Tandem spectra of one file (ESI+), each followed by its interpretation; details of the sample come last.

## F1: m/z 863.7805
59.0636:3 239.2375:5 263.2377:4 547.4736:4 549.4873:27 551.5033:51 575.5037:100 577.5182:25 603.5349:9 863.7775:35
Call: Ion formula C53H103N2O6+; adduct and structure open. Another ion of the same compound would help confirm this. Retention 10.3 min.
Peaks: 863.7775 C53H103N2O6+ (precursor) | 603.5349 C39H71O4+ | 575.5037 C37H67O4+ | 551.5033 C35H67O4+ | 549.4873 C35H65O4+ | 239.2375 C16H31O+

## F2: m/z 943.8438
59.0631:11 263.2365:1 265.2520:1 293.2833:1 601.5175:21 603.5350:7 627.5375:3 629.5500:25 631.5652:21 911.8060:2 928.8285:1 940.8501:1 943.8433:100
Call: Ion formula C59H111N2O6+; adduct and structure open. Another ion of the same compound would help confirm this. Retention 10.6 min.
Peaks: 943.8433 C59H111N2O6+ (precursor) | 627.5375 C41H71O4+ | 603.5350 C39H71O4+ | 293.2833 C20H37O+

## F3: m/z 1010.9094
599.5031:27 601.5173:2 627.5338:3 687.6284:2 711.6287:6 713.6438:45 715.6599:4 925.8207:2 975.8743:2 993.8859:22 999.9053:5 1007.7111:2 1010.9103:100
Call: Level 3: TG 62:5 | C65H116O6 | [M+NH4]+. Retention 11.1 min.
Peaks: 1010.9103 C65H120NO6+ (precursor) | 993.8859 C65H117O6+ | 715.6599 C47H87O4+ | 713.6438 C47H85O4+ | 711.6287 C47H83O4+ | 627.5338 C41H71O4+ | 601.5173 C39H69O4+ | 599.5031 C39H67O4+

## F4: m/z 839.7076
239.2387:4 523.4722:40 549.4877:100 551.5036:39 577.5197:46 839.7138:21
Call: Tentative composition C52H96NaO6+. Retention 10.3 min.

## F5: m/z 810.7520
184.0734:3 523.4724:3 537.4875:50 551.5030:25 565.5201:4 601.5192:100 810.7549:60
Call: Lipid: TG 47:0 (C50H96O6, [M+NH4]+). Only the total of carbons and double bonds is known. Retention 10.4 min.
Peaks: 810.7549 C50H100NO6+ (precursor) | 551.5030 C35H67O4+ | 537.4875 C34H65O4+

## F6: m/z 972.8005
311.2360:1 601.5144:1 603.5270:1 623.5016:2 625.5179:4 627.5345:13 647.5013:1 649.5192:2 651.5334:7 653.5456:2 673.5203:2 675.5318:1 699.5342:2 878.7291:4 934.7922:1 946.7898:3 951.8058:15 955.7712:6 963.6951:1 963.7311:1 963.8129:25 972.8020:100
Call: Level 3: TG 60:10 | C63H102O6 | [M+NH4]+. Sum composition; the individual chains are not resolved. Retention 10.1 min.
Peaks: 972.8020 C63H106NO6+ (precursor) | 955.7712 C63H103O6+ | 946.7898 C61H104NO6+ | 699.5342 C47H71O4+ | 673.5203 C45H69O4+ | 651.5334 C43H71O4+ | 649.5192 C43H69O4+ | 647.5013 C43H67O4+ | 627.5345 C41H71O4+ | 625.5179 C41H69O4+ | 623.5016 C41H67O4+

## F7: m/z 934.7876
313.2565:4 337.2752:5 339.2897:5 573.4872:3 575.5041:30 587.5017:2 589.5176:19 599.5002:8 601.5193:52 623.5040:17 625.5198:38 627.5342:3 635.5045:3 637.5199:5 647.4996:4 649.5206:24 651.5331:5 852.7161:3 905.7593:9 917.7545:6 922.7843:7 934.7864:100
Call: triacylglycerol; TG 57:8; C60H100O6; [M+NH4]+. Retention 10.1 min.
Peaks: 934.7864 C60H104NO6+ (precursor) | 905.7593 C59H101O6+ | 651.5331 C43H71O4+ | 649.5206 C43H69O4+ | 637.5199 C42H69O4+ | 635.5045 C42H67O4+ | 627.5342 C41H71O4+ | 625.5198 C41H69O4+ | 623.5040 C41H67O4+ | 601.5193 C39H69O4+ | 589.5176 C38H69O4+ | 587.5017 C38H67O4+ | 575.5041 C37H67O4+ | 573.4872 C37H65O4+ | 339.2897 C21H39O3+ | 337.2752 C21H37O3+

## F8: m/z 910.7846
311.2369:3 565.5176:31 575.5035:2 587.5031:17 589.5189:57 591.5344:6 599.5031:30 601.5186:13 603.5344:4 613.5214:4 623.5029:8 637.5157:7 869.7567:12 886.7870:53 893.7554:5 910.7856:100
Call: Ion formula C58H104NO6+; adduct and structure open. Class: Glycerolipids. Retention 10.3 min.
Peaks: 910.7856 C58H104NO6+ (precursor) | 893.7554 C58H101O6+ | 869.7567 C56H101O6+ | 623.5029 C41H67O4+ | 613.5214 C40H69O4+ | 603.5344 C39H71O4+ | 601.5186 C39H69O4+ | 599.5031 C39H67O4+ | 591.5344 C38H71O4+ | 589.5189 C38H69O4+ | 587.5031 C38H67O4+ | 565.5176 C36H69O4+ | 311.2369 C22H31O+

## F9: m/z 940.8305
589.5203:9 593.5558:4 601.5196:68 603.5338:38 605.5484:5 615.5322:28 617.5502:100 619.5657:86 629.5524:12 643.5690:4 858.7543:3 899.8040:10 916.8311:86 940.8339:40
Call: Likely formula C60H106O6 ([M+NH4]+, ion C60H110NO6+). Class: Glycerolipids. Retention 10.7 min.
Peaks: 940.8339 C60H110NO6+ (precursor) | 899.8040 C58H107O6+ | 643.5690 C42H75O4+ | 629.5524 C41H73O4+ | 619.5657 C40H75O4+ | 617.5502 C40H73O4+ | 615.5322 C40H71O4+ | 605.5484 C39H73O4+ | 603.5338 C39H71O4+ | 601.5196 C39H69O4+ | 589.5203 C38H69O4+

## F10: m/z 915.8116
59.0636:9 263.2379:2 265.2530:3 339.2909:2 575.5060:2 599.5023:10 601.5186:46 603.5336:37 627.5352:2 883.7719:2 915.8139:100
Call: Ion formula C57H107N2O6+; adduct and structure open. Another ion of the same compound would help confirm this. Retention 10.4 min.
Peaks: 915.8139 C57H107N2O6+ (precursor) | 627.5352 C41H71O4+ | 339.2909 C21H39O3+ | 265.2530 C18H33O+ | 263.2379 C18H31O+

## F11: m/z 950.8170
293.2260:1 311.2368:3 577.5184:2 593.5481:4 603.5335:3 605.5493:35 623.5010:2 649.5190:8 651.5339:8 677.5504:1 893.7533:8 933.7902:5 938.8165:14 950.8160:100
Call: Ion formula C61H108NO6+; adduct and structure open. Class: Glycerolipids. Retention 10.5 min.
Peaks: 950.8160 C61H108NO6+ (precursor) | 933.7902 C61H105O6+ | 651.5339 C43H71O4+ | 649.5190 C43H69O4+ | 623.5010 C41H67O4+ | 605.5493 C39H73O4+ | 603.5335 C39H71O4+ | 593.5481 C38H73O4+ | 577.5184 C37H69O4+ | 311.2368 C22H31O+ | 293.2260 C22H29+

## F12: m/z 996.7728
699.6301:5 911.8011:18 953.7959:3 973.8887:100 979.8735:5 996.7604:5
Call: No annotation. Retention 11.0 min.

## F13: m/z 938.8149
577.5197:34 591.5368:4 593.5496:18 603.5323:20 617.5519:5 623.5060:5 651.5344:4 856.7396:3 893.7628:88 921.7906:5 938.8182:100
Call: Level 3: TG 57:6 | C60H104O6 | [M+NH4]+. Sum composition; the individual chains are not resolved. Retention 10.5 min.
Peaks: 938.8182 C60H108NO6+ (precursor) | 921.7906 C60H105O6+ | 893.7628 C58H101O6+ | 651.5344 C43H71O4+ | 623.5060 C41H67O4+ | 617.5519 C40H73O4+ | 603.5323 C39H71O4+ | 593.5496 C38H73O4+ | 591.5368 C38H71O4+ | 577.5197 C37H69O4+

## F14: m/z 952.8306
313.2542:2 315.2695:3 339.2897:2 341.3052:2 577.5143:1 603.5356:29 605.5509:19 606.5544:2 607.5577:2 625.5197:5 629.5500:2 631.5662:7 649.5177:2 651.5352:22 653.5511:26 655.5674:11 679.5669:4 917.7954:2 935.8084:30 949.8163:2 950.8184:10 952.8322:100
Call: Ion formula C61H110NO6+; adduct and structure open. Class: Glycerolipids. Retention 10.5 min.
Peaks: 952.8322 C61H110NO6+ (precursor) | 935.8084 C61H107O6+ | 917.7954 C61H105O5+ | 679.5669 C45H75O4+ | 655.5674 C43H75O4+ | 653.5511 C43H73O4+ | 651.5352 C43H71O4+ | 631.5662 C41H75O4+ | 629.5500 C41H73O4+ | 625.5197 C41H69O4+ | 605.5509 C39H73O4+ | 603.5356 C39H71O4+ | 341.3052 C21H41O3+ | 339.2897 C21H39O3+ | 315.2695 C22H35O+ | 313.2542 C22H33O+

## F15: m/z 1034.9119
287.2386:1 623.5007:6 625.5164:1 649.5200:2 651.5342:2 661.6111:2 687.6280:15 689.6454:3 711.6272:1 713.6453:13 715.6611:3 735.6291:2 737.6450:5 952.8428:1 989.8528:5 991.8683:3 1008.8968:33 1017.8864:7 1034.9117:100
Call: Ion formula C67H120NO6+; adduct and structure open. Class: Glycerolipids. Retention 11.1 min.
Peaks: 1034.9117 C67H120NO6+ (precursor) | 1017.8864 C67H117O6+ | 1008.8968 C65H118NO6+ | 991.8683 C65H115O6+ | 989.8528 C65H113O6+ | 737.6450 C49H85O4+ | 735.6291 C49H83O4+ | 715.6611 C47H87O4+ | 713.6453 C47H85O4+ | 711.6272 C47H83O4+ | 689.6454 C45H85O4+ | 687.6280 C45H83O4+ | 661.6111 C43H81O4+ | 651.5342 C43H71O4+ | 649.5200 C43H69O4+ | 623.5007 C41H67O4+

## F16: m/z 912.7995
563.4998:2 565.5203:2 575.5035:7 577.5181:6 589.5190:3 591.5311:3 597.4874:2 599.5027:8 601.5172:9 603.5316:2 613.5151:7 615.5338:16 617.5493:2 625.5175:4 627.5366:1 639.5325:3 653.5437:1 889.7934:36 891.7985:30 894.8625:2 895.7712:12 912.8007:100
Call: Lipid: TG 55:5 (C58H102O6, [M+NH4]+). Retention 10.3 min.
Peaks: 912.8007 C58H106NO6+ (precursor) | 895.7712 C58H103O6+ | 639.5325 C42H71O4+ | 625.5175 C41H69O4+ | 617.5493 C40H73O4+ | 615.5338 C40H71O4+ | 601.5172 C39H69O4+ | 599.5027 C39H67O4+ | 597.4874 C39H65O4+ | 589.5190 C38H69O4+ | 577.5181 C37H69O4+ | 575.5035 C37H67O4+ | 565.5203 C36H69O4+

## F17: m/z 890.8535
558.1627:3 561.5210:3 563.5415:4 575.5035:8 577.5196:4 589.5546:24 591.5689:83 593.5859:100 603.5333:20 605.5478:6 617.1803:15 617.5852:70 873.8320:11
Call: Tentative composition C57H112NO5+. Retention 11.2 min.
Peaks: 873.8320 C57H109O5+ | 617.5852 C41H77O3+ | 605.5478 C39H73O4+ | 593.5859 C39H77O3+ | 591.5689 C39H75O3+ | 589.5546 C39H73O3+ | 577.5196 C37H69O4+ | 563.5415 C37H71O3+

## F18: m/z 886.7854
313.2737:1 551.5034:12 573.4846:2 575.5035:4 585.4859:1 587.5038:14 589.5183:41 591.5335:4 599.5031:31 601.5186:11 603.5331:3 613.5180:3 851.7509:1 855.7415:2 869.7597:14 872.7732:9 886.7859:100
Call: Ion formula C56H104NO6+; adduct and structure open. Class: Glycerolipids. Retention 10.3 min.
Peaks: 886.7859 C56H104NO6+ (precursor) | 872.7732 C55H102NO6+ | 869.7597 C56H101O6+ | 613.5180 C40H69O4+ | 603.5331 C39H71O4+ | 601.5186 C39H69O4+ | 599.5031 C39H67O4+ | 591.5335 C38H71O4+ | 589.5183 C38H69O4+ | 587.5038 C38H67O4+ | 575.5035 C37H67O4+ | 551.5034 C35H67O4+

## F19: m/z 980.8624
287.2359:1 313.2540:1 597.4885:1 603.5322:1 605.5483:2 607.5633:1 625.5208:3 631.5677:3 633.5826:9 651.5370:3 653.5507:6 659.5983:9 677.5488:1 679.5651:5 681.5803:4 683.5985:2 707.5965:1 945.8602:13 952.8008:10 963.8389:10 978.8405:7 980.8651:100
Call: Level 3: TG 60:6 | C63H110O6 | [M+NH4]+. Only the total of carbons and double bonds is known. Retention 10.8 min.
Peaks: 980.8651 C63H114NO6+ (precursor) | 963.8389 C63H111O6+ | 707.5965 C47H79O4+ | 683.5985 C45H79O4+ | 681.5803 C45H77O4+ | 679.5651 C45H75O4+ | 659.5983 C43H79O4+ | 653.5507 C43H73O4+ | 651.5370 C43H71O4+ | 633.5826 C41H77O4+ | 631.5677 C41H75O4+ | 625.5208 C41H69O4+ | 607.5633 C39H75O4+ | 605.5483 C39H73O4+ | 603.5322 C39H71O4+ | 597.4885 C39H65O4+ | 313.2540 C22H33O+ | 287.2359 C20H31O+

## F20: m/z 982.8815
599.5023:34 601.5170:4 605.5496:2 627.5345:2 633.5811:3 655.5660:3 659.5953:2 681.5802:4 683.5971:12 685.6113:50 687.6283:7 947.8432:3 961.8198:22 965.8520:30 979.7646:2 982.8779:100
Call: Lipid: TG 60:5 (C63H112O6, [M+NH4]+). Retention 10.9 min.
Peaks: 982.8779 C63H116NO6+ (precursor) | 965.8520 C63H113O6+ | 947.8432 C63H111O5+ | 687.6283 C45H83O4+ | 685.6113 C45H81O4+ | 683.5971 C45H79O4+ | 681.5802 C45H77O4+ | 655.5660 C43H75O4+ | 633.5811 C41H77O4+ | 601.5170 C39H69O4+ | 599.5023 C39H67O4+

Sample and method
Organism: Rattus norvegicus
Study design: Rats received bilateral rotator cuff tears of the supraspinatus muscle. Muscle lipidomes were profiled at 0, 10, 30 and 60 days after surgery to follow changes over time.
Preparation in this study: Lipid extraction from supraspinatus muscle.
Health: rotator cuff tear
Setting: right shoulder
Material: supraspinatus muscle
Time: 60 days after surgery
Title: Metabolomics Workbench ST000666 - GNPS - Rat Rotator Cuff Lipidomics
